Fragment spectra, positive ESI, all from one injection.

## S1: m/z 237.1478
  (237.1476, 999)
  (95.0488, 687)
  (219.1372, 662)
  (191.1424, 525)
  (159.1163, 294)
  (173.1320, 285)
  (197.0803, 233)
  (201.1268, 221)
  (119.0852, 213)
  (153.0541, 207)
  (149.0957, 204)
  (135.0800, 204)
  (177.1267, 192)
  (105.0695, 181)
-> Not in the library, but it fragments like parthenolide (C=C1C(=O)OC2C1CCC(C)=CCCC1(C)OC21) offset by -12.0000 = -C. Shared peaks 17, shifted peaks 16. That gives C14H20O3 ([M+H]+). Treat the relationship as a lead only. It comes off at 236 s.
Peaks:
237.1476 C14H21O3+ precursor
219.1372 C14H19O2+ loss of H2O
201.1268 C14H17O+ loss of 2 H2O
191.1424 C13H19O+ loss of CH2O2
177.1267 C12H17O+ loss of C2H4O2
173.1320 C13H17+ loss of CH2O2 + H2O
159.1163 C12H15+ loss of C2H6O3
149.0957 C10H13O+ loss of C4H8O2
135.0800 C9H11O+
119.0852 C9H11+
105.0695 C8H9+

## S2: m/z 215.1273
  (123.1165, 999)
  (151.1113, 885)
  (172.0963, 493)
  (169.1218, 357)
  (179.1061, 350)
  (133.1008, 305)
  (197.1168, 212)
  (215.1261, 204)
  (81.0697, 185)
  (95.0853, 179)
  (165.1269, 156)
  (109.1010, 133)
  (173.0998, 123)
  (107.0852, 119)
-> Ion C11H19O4+, likely [M+H]+ of C11H18O4; structure open. Confidence 0.95. It comes off at 223 s.
Peaks:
215.1261 C11H19O4+ precursor
197.1168 C11H17O3+ loss of H2O
179.1061 C11H15O2+ loss of 2 H2O
169.1218 C10H17O2+ loss of CH2O2
151.1113 C10H15O+ loss of CH2O2 + H2O
133.1008 C10H13+ loss of CH6O4
123.1165 C9H15+ loss of C2H4O4
109.1010 C8H13+
107.0852 C8H11+
95.0853 C7H11+
81.0697 C6H9+

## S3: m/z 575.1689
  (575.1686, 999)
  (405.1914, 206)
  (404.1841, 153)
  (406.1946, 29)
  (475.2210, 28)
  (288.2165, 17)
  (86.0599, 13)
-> Unassigned. It comes off at 230 s.

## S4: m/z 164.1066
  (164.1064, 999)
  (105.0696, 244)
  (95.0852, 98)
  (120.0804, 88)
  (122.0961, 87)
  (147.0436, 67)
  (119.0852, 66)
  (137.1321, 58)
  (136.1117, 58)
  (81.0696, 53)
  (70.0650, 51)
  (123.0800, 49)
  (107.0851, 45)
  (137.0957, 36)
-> Composition C10H14NO+; not identified further. Confidence 0.99. It comes off at 231 s.
Peaks:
164.1064 C10H14NO+ precursor
137.0957 C9H13O+ loss of HCN
136.1117 C9H14N+ loss of CO
123.0800 C8H11O+ loss of C2H3N
122.0961 C8H12N+ loss of C2H2O
120.0804 C8H10N+ loss of C2H4O
119.0852 C9H11+ loss of CH3NO
107.0851 C8H11+ loss of C2H3NO
105.0696 C8H9+ loss of C2H5NO
95.0852 C7H11+ loss of C3H3NO
81.0696 C6H9+ loss of C4H5NO
70.0650 C4H8N+ loss of C6H6O

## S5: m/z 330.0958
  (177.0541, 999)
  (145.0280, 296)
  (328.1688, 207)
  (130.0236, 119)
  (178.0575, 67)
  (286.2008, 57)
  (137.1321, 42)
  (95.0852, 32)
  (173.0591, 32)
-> Composition C17H16NO6+; not identified further. Likely class: Cinnamic acids and derivatives. Confidence 1.00. It comes off at 239 s.
Peaks:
177.0541 C10H9O3+
145.0280 C9H5O2+

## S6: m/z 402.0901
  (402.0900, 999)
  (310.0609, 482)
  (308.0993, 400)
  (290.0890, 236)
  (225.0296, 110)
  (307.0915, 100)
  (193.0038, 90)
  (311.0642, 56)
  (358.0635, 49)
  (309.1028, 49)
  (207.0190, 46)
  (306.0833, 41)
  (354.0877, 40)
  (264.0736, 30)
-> Ion C17H21N3NaO3S2+, likely [M+Na]+ of C17H21N3O3S2; structure open. Likely class: Carboxylic acids and derivatives. Confidence 0.99. It comes off at 219 s.
Peaks:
402.0900 C17H21N3NaO3S2+ precursor
358.0635 C15H17N3NaO2S2+ loss of C2H4O
354.0877 C16H17N3NaO3S+ loss of CH4S
310.0609 C14H13N3NaO2S+ loss of C3H8OS
308.0993 C15H15N3NaO3+ loss of C2H6S2
264.0736 C13H11N3NaO2+
193.0038 C6H6N2NaO2S+
Possible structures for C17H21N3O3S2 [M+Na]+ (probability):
CSC1(Cc2c[nH]c3ccccc23)NC(=O)C(SC)(C(C)O)NC1=O (0.36)
CSC1(Cc2c[nH]c3ccccc23)N=C(O)C(CO)(SC)N(C)C1=O (0.16)
CSC1(CO)NC(=O)C(Cc2c[nH]c3ccccc23)(SC)N(C)C1=O (0.04)
other (0.44)

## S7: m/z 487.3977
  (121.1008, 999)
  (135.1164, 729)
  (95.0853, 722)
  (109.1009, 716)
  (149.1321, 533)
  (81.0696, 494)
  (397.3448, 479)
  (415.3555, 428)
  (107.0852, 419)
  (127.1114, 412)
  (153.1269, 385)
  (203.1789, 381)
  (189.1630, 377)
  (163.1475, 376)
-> Ion C28H55O6+, likely [M+H]+ of C28H54O6; structure open. Likely class: Prenol lipids. Confidence 0.91. It comes off at 239 s.
Peaks:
415.3555 C28H47O2+ loss of H8O4
397.3448 C28H45O+ loss of H10O5
203.1789 C15H23+
189.1630 C14H21+
163.1475 C12H19+
153.1269 C10H17O+
149.1321 C11H17+
135.1164 C10H15+
127.1114 C8H15O+
109.1009 C8H13+
107.0852 C8H11+
95.0853 C7H11+
81.0696 C6H9+

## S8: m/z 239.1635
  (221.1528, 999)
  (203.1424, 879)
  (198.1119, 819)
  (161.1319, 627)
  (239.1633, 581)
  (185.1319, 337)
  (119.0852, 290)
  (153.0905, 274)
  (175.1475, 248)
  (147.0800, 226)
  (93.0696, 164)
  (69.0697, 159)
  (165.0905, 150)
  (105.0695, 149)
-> Composition C14H23O3+; not identified further. Confidence 1.00. It comes off at 217 s.
Peaks:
239.1633 C14H23O3+ precursor
221.1528 C14H21O2+ loss of H2O
203.1424 C14H19O+ loss of 2 H2O
185.1319 C14H17+ loss of 3 H2O
175.1475 C13H19+ loss of CH2O2 + H2O
165.0905 C10H13O2+ loss of C4H10O
161.1319 C12H17+ loss of C2H6O3
153.0905 C9H13O2+ loss of C5H10O
119.0852 C9H11+
105.0695 C8H9+
93.0696 C7H9+
69.0697 C5H9+

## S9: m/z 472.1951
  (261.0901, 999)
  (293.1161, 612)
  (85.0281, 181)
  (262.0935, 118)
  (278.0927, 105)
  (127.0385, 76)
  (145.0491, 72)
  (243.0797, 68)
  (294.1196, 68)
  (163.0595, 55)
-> Ion C25H30NO8+, likely [M+NH4]+ of C25H26O8; structure open. Likely class: Benzene and substituted derivatives. Confidence 0.99. It comes off at 245 s.
Peaks:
293.1161 C19H17O3+
278.0927 C18H14O3+•
261.0901 C18H13O2+
243.0797 C18H11O+
163.0595 C6H11O5+
145.0491 C6H9O4+
127.0385 C6H7O3+
85.0281 C4H5O2+
Possible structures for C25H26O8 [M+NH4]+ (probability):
Methyl-terfestatin A, COc1c(OC2OC(CO)C(O)C(O)C2O)c(-c2ccccc2)cc(O)c1-c1ccccc1 (0.10)
COc1c(-c2ccccc2)cc(OC2OC(CO)C(O)C(O)C2O)c(-c2ccccc2)c1O (in silico) (0.03)
other (0.87)

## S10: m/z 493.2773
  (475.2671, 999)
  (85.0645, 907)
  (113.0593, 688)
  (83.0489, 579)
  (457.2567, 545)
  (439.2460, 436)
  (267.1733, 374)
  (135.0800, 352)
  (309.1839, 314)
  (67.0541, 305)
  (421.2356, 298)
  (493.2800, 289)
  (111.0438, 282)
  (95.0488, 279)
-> Ion formula probably C27H41O8+. Confidence 0.81. It comes off at 237 s.
Peaks:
493.2800 C27H41O8+ precursor
475.2671 C27H39O7+ loss of H2O
457.2567 C27H37O6+ loss of 2 H2O
439.2460 C27H35O5+ loss of 3 H2O
421.2356 C27H33O4+ loss of H8O4
267.1733 C19H23O+
135.0800 C9H11O+
113.0593 C6H9O2+
111.0438 C6H7O2+
95.0488 C6H7O+
85.0645 C5H9O+
83.0489 C5H7O+
67.0541 C5H7+

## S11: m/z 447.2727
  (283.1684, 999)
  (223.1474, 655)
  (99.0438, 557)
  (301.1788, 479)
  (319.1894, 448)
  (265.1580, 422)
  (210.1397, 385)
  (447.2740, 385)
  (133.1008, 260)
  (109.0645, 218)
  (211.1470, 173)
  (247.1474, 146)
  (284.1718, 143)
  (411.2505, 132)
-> Composition C26H39O6+; not identified further. Confidence 0.99. It comes off at 242 s.
Peaks:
447.2740 C26H39O6+ precursor
411.2505 C26H35O4+ loss of 2 H2O
319.1894 C19H27O4+
301.1788 C19H25O3+
283.1684 C19H23O2+
223.1474 C17H19+
211.1470 C16H19+
210.1397 C16H18+•
133.1008 C10H13+
109.0645 C7H9O+
99.0438 C5H7O2+

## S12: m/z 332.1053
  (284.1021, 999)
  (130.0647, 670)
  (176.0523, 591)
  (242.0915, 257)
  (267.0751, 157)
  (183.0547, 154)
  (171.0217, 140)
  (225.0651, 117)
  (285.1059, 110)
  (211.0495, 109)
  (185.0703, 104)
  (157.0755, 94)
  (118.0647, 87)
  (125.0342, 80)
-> Ion C16H18N3O3S+, likely [M+H]+ of C16H17N3O3S; structure open. Confidence 0.98. It comes off at 217 s.
Peaks:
284.1021 C15H14N3O3+ loss of CH4S
267.0751 C15H11N2O3+ loss of CH7NS
242.0915 C13H12N3O2+ loss of C3H6OS
225.0651 C13H9N2O2+
211.0495 C12H7N2O2+
185.0703 C11H9N2O+
183.0547 C11H7N2O+
176.0523 C10H10NS+
157.0755 C10H9N2+
130.0647 C9H8N+
125.0342 C5H5N2O2+
118.0647 C8H8N+
Possible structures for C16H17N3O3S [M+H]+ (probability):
CSC1(Cc2c[nH]c3ccccc23)NC(=O)C(C(C)=O)NC1=O (in silico) (0.11)
CSC1(CO)C(=O)NC(=Cc2c[nH]c3ccccc23)C(=O)N1C (0.05)
other (0.84)

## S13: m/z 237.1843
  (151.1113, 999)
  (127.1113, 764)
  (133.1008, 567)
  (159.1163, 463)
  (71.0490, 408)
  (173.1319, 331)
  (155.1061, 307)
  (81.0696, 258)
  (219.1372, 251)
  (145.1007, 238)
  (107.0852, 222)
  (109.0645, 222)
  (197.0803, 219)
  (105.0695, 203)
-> Composition C15H25O2+; not identified further. Confidence 1.00. It comes off at 224 s.
Peaks:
173.1319 C13H17+ loss of C2H8O2
159.1163 C12H15+ loss of C3H10O2
155.1061 C9H15O2+ loss of C6H10
151.1113 C10H15O+ loss of C5H10O
133.1008 C10H13+
127.1113 C8H15O+
109.0645 C7H9O+
107.0852 C8H11+
105.0695 C8H9+
81.0696 C6H9+
71.0490 C4H7O+

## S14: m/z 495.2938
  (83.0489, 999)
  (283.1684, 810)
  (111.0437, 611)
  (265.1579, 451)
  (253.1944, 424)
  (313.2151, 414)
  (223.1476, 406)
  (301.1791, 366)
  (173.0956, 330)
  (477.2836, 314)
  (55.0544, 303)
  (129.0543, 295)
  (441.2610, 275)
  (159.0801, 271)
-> Composition C27H43O8+; not identified further. Confidence 0.97. It comes off at 216 s.
Peaks:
477.2836 C27H41O7+ loss of H2O
441.2610 C27H37O5+ loss of 3 H2O
313.2151 C21H29O2+
301.1791 C19H25O3+
265.1579 C19H21O+
253.1944 C19H25+
223.1476 C17H19+
173.0956 C12H13O+
159.0801 C11H11O+
129.0543 C6H9O3+
111.0437 C6H7O2+
83.0489 C5H7O+
55.0544 C4H7+

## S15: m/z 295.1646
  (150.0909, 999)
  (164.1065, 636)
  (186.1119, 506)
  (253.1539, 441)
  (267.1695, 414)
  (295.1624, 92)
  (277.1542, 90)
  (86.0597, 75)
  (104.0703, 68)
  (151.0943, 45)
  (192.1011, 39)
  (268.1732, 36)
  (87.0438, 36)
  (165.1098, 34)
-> Ion C15H23N2O4+, likely [M+H]+ of C15H22N2O4; structure open. Confidence 0.78. It comes off at 215 s.
Peaks:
295.1624 C15H23N2O4+ precursor
277.1542 C15H21N2O3+ loss of H2O
267.1695 C14H23N2O3+ loss of CO
253.1539 C13H21N2O3+ loss of C2H2O
186.1119 C9H16NO3+
164.1065 C10H14NO+
150.0909 C9H12NO+
104.0703 C4H10NO2+
86.0597 C4H8NO+

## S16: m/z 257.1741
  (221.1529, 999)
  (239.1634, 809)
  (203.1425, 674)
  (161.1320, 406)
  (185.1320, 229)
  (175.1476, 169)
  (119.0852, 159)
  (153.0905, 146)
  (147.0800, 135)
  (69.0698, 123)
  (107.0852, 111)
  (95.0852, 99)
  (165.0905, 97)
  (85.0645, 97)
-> Composition C14H25O4+; not identified further. Confidence 1.00. It comes off at 218 s.
Peaks:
239.1634 C14H23O3+ loss of H2O
221.1529 C14H21O2+ loss of 2 H2O
203.1425 C14H19O+ loss of 3 H2O
185.1320 C14H17+ loss of H8O4
175.1476 C13H19+ loss of CH6O4
161.1320 C12H17+ loss of C2H8O4
153.0905 C9H13O2+
119.0852 C9H11+
107.0852 C8H11+
95.0852 C7H11+
85.0645 C5H9O+
69.0698 C5H9+

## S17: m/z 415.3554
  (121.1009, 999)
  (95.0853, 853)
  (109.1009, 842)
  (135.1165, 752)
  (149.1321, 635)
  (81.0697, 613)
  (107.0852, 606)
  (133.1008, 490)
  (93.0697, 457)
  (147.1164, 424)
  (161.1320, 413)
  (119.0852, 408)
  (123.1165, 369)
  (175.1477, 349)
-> Level 3: related to the [M+H-H2O]+ ion of 24(S)-hydroxycholesterol, CC(C)C(O)CCC(C)C1CCC2C3CC=C4CC(O)CCC4(C)C3CCC12C, with +CH2O (+30.0106 Da). 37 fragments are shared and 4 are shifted. Ion formula C28H47O2+. It comes off at 240 s.
Peaks:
175.1477 C13H19+
161.1320 C12H17+
149.1321 C11H17+
147.1164 C11H15+
135.1165 C10H15+
133.1008 C10H13+
123.1165 C9H15+
119.0852 C9H11+
109.1009 C8H13+
107.0852 C8H11+
95.0853 C7H11+
93.0697 C7H9+
81.0697 C6H9+

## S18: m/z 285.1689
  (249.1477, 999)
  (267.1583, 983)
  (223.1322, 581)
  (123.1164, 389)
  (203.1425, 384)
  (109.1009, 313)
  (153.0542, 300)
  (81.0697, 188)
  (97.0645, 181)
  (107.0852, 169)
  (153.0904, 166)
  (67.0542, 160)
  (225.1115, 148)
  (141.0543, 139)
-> Composition C15H25O5+; not identified further. Confidence 1.00. It comes off at 214 s.
Peaks:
267.1583 C15H23O4+ loss of H2O
249.1477 C15H21O3+ loss of 2 H2O
225.1115 C12H17O4+ loss of C3H8O
223.1322 C13H19O3+ loss of C2H6O2
203.1425 C14H19O+ loss of CH6O4
153.0904 C9H13O2+
153.0542 C8H9O3+
141.0543 C7H9O3+
123.1164 C9H15+
109.1009 C8H13+
107.0852 C8H11+
97.0645 C6H9O+
81.0697 C6H9+
67.0542 C5H7+

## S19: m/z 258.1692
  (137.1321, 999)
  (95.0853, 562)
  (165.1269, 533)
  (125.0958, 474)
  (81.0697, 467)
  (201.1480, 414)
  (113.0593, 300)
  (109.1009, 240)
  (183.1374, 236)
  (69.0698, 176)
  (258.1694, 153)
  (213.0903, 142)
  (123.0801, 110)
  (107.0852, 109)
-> Composition C13H24NO4+; not identified further. Confidence 0.98. It comes off at 226 s.
Peaks:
258.1694 C13H24NO4+ precursor
201.1480 C11H21O3+ loss of C2H3NO
183.1374 C11H19O2+ loss of C2H5NO2
165.1269 C11H17O+ loss of C2H7NO3
137.1321 C10H17+
125.0958 C8H13O+
123.0801 C8H11O+
113.0593 C6H9O2+
109.1009 C8H13+
107.0852 C8H11+
95.0853 C7H11+
81.0697 C6H9+
69.0698 C5H9+

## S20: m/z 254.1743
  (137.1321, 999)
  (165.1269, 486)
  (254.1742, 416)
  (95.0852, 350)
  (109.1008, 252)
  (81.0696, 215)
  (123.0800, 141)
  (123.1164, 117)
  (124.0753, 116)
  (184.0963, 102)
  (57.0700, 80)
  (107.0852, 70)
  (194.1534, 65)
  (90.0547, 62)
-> Composition C14H24NO3+; not identified further. Confidence 1.00. It comes off at 226 s.
Peaks:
254.1742 C14H24NO3+ precursor
194.1534 C12H20NO+ loss of C2H4O2
184.0963 C9H14NO3+ loss of C5H10
165.1269 C11H17O+ loss of C3H7NO2
137.1321 C10H17+
124.0753 C7H10NO+
123.1164 C9H15+
123.0800 C8H11O+
109.1008 C8H13+
107.0852 C8H11+
95.0852 C7H11+
90.0547 C3H8NO2+
81.0696 C6H9+
57.0700 C4H9+

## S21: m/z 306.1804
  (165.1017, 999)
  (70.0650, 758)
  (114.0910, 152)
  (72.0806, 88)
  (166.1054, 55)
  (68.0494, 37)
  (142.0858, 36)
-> Ion formula probably C16H24N3O3+. Confidence 0.83. It comes off at 246 s.
Peaks:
165.1017 C9H13N2O+
114.0910 C6H12NO+
72.0806 C4H10N+
70.0650 C4H8N+

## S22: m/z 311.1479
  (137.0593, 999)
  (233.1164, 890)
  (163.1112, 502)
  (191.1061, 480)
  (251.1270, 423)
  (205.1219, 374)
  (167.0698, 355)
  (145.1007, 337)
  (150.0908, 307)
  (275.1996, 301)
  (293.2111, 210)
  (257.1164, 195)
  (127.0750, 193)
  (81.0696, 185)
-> Composition C16H23O6+; not identified further. Confidence 1.00. It comes off at 238 s.
Peaks:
257.1164 C16H17O3+ loss of 3 H2O
251.1270 C14H19O4+ loss of C2H4O2
233.1164 C14H17O3+ loss of C2H6O3
205.1219 C13H17O2+
191.1061 C12H15O2+
167.0698 C9H11O3+
163.1112 C11H15O+
145.1007 C11H13+
137.0593 C8H9O2+
127.0750 C7H11O2+
81.0696 C6H9+

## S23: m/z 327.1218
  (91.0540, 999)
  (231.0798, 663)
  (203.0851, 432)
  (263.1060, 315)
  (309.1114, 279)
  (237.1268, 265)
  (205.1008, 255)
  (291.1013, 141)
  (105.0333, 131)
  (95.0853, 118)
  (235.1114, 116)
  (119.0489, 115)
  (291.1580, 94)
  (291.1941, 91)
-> Composition C19H19O5+; not identified further. Confidence 0.99. It comes off at 248 s.
Peaks:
309.1114 C19H17O4+ loss of H2O
291.1013 C19H15O3+ loss of 2 H2O
263.1060 C18H15O2+ loss of CH2O2 + H2O
237.1268 C17H17O+ loss of C2H2O4
235.1114 C17H15O+ loss of C2H4O4
231.0798 C17H11O+ loss of C2H8O4
205.1008 C16H13+
203.0851 C16H11+
119.0489 C8H7O+
105.0333 C7H5O+
95.0853 C7H11+
91.0540 C7H7+

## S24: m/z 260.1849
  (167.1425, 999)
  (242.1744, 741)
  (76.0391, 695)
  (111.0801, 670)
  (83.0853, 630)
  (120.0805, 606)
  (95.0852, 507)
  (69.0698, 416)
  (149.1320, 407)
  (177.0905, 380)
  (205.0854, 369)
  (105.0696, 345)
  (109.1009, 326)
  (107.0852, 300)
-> Composition C13H26NO4+; not identified further. Likely class: Carboxylic acids and derivatives. Confidence 0.99. It comes off at 222 s.
Peaks:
242.1744 C13H24NO3+ loss of H2O
167.1425 C11H19O+ loss of C2H7NO3
149.1320 C11H17+
120.0805 C8H10N+
111.0801 C7H11O+
109.1009 C8H13+
107.0852 C8H11+
105.0696 C8H9+
95.0852 C7H11+
83.0853 C6H11+
76.0391 C2H6NO2+
69.0698 C5H9+

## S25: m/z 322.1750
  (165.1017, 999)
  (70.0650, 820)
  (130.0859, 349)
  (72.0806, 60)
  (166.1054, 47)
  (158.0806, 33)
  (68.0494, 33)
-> Ion C16H24N3O4+, likely [M+H]+ of C16H23N3O4; structure open. Likely class: Carboxylic acids and derivatives. Confidence 0.75. It comes off at 237 s.
Peaks:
165.1017 C9H13N2O+
130.0859 C6H12NO2+
72.0806 C4H10N+
70.0650 C4H8N+

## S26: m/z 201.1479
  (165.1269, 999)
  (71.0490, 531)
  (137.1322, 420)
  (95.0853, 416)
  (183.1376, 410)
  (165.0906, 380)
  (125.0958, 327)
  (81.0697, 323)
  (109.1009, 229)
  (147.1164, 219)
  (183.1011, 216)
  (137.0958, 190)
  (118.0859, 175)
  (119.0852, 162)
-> Composition C11H21O3+; not identified further. Confidence 1.00. It comes off at 226 s.
Peaks:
183.1376 C11H19O2+ loss of H2O
165.1269 C11H17O+ loss of 2 H2O
147.1164 C11H15+ loss of 3 H2O
137.1322 C10H17+ loss of CH2O2 + H2O
137.0958 C9H13O+ loss of C2H8O2
125.0958 C8H13O+ loss of C3H8O2
119.0852 C9H11+ loss of C2H10O3
109.1009 C8H13+ loss of C3H8O3
95.0853 C7H11+
81.0697 C6H9+
71.0490 C4H7O+

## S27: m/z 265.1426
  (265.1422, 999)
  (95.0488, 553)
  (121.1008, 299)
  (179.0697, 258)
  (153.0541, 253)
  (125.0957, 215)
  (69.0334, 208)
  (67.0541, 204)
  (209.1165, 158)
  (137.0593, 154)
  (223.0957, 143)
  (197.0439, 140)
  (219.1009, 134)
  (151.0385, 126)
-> Composition C15H21O4+; not identified further. Confidence 1.00. It comes off at 230 s.
Peaks:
265.1422 C15H21O4+ precursor
223.0957 C12H15O4+ loss of C3H6
219.1009 C13H15O3+ loss of C2H6O
209.1165 C12H17O3+ loss of C3H4O
179.0697 C10H11O3+ loss of C5H10O
153.0541 C8H9O3+
151.0385 C8H7O3+
137.0593 C8H9O2+
125.0957 C8H13O+
95.0488 C6H7O+
69.0334 C4H5O+
67.0541 C5H7+

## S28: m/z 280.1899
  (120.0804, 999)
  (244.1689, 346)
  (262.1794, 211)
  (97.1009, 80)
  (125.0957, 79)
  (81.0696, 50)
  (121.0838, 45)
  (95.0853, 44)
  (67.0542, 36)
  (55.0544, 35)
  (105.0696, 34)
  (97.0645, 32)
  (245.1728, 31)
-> Composition C16H26NO3+; not identified further. Confidence 1.00. It comes off at 221 s.
Peaks:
262.1794 C16H24NO2+ loss of H2O
244.1689 C16H22NO+ loss of 2 H2O
125.0957 C8H13O+
120.0804 C8H10N+
97.1009 C7H13+
95.0853 C7H11+
81.0696 C6H9+

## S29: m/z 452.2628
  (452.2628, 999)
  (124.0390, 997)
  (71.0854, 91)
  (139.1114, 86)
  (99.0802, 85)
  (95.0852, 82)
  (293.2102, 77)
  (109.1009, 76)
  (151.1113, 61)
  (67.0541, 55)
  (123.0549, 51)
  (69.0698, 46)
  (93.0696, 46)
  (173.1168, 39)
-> The ion is best explained as C24H38NO7+. It comes off at 248 s.
Peaks:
452.2628 C24H38NO7+ precursor
293.2102 C18H29O3+
151.1113 C10H15O+
139.1114 C9H15O+
124.0390 C6H6NO2+
109.1009 C8H13+
99.0802 C6H11O+
95.0852 C7H11+
93.0696 C7H9+
71.0854 C5H11+
69.0698 C5H9+
67.0541 C5H7+

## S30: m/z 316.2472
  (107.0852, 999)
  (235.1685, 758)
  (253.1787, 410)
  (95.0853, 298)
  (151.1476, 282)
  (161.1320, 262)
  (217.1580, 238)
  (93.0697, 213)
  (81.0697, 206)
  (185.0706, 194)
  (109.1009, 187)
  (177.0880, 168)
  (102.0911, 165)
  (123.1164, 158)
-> Ion C17H34NO4+, likely [M+NH4]+ of C17H30O4; structure open. Confidence 0.98. It comes off at 243 s.
Peaks:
253.1787 C15H25O3+ loss of C2H9NO
235.1685 C15H23O2+ loss of C2H11NO2
217.1580 C15H21O+ loss of C2H13NO3
161.1320 C12H17+
151.1476 C11H19+
123.1164 C9H15+
109.1009 C8H13+
107.0852 C8H11+
95.0853 C7H11+
93.0697 C7H9+
81.0697 C6H9+

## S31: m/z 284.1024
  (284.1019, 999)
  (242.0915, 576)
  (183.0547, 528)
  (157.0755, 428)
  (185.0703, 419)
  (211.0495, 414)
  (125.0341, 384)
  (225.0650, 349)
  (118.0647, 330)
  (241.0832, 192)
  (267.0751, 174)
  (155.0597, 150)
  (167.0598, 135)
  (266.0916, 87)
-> Composition C15H14N3O3+; not identified further. Confidence 1.00. It comes off at 218 s.
Peaks:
284.1019 C15H14N3O3+ precursor
267.0751 C15H11N2O3+ loss of NH3
266.0916 C15H12N3O2+ loss of H2O
242.0915 C13H12N3O2+ loss of C2H2O
241.0832 C13H11N3O2+•
225.0650 C13H9N2O2+ loss of C2H5NO
211.0495 C12H7N2O2+ loss of C3H7NO
185.0703 C11H9N2O+ loss of C4H5NO2
183.0547 C11H7N2O+
167.0598 C11H7N2+
157.0755 C10H9N2+
155.0597 C10H7N2+
125.0341 C5H5N2O2+
118.0647 C8H8N+

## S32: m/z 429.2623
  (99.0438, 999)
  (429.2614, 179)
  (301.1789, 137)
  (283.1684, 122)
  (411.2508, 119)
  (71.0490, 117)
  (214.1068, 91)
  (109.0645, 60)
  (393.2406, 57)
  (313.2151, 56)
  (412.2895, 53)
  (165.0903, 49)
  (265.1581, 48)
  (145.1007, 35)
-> Composition C26H37O5+; not identified further. Confidence 1.00. It comes off at 227 s.
Peaks:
429.2614 C26H37O5+ precursor
411.2508 C26H35O4+ loss of H2O
393.2406 C26H33O3+ loss of 2 H2O
313.2151 C21H29O2+
301.1789 C19H25O3+
283.1684 C19H23O2+
265.1581 C19H21O+
165.0903 C10H13O2+
109.0645 C7H9O+
99.0438 C5H7O2+
71.0490 C4H7O+

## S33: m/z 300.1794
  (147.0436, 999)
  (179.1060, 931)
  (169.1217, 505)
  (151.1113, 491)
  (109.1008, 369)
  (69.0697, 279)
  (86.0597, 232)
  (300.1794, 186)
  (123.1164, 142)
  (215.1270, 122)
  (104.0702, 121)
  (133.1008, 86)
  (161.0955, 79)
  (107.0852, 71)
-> Composition C15H26NO5+; not identified further. Confidence 1.00. It comes off at 235 s.
Peaks:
300.1794 C15H26NO5+ precursor
215.1270 C11H19O4+ loss of C4H7NO
179.1060 C11H15O2+
169.1217 C10H17O2+
161.0955 C11H13O+
151.1113 C10H15O+
147.0436 C9H7O2+
133.1008 C10H13+
123.1164 C9H15+
109.1008 C8H13+
107.0852 C8H11+
104.0702 C4H10NO2+
86.0597 C4H8NO+
69.0697 C5H9+

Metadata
Source: Alternaria
Mass spectrometer: Q Exactive
Material: fungal culture extract
Time: 3 weeks
Extract: ethyl acetate
Method: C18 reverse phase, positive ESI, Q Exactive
Dataset: Chemical and Genetic Fungal Diversity
